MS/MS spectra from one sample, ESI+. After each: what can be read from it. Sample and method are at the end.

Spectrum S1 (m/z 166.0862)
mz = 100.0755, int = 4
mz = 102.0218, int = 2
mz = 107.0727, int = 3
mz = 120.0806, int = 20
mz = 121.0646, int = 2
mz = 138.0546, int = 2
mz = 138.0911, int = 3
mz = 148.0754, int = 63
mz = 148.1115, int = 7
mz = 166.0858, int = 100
Likely formula C9H11NO2 ([M+H]+, ion C9H12NO2+). Estimated probability 0.94. It comes off at 0.9 min.
Peaks: 100.0755 = C5H10NO+ (C4H2O lost); 120.0806 = C8H10N+ (CH2O2 lost); 138.0911 = C8H12NO+ (CO lost); 148.0754 = C9H10NO+ (H2O lost); 166.0858 = precursor

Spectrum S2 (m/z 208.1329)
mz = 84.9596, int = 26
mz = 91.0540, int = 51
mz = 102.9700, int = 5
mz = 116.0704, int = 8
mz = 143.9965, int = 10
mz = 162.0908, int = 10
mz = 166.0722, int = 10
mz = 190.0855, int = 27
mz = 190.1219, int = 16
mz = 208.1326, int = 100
The ion is C12H18NO2+. Estimated probability 0.99. It comes off at 2.0 min.
Peaks: 91.0540 = C7H7+; 116.0704 = C5H10NO2+ (C7H8 lost); 162.0908 = C10H12NO+ (C2H6O lost); 190.1219 = C12H16NO+ (H2O lost); 208.1326 = precursor

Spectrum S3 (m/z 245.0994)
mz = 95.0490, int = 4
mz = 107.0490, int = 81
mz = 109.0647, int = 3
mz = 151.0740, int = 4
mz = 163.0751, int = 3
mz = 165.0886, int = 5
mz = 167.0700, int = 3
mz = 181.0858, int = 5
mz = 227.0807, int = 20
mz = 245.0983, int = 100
Likely formula C9H18O6 ([M+Na]+, ion C9H18NaO6+). Class: Carboxylic acids and derivatives. This ion alone may not settle the call. Estimated probability 0.92. It comes off at 2.6 min.
Peaks: 95.0490 = C6H7O+; 107.0490 = C7H7O+; 151.0740 = C9H11O2+ (H7NaO4 lost); 165.0886 = C8H14NaO2+ (CH4O4 lost); 245.0983 = precursor
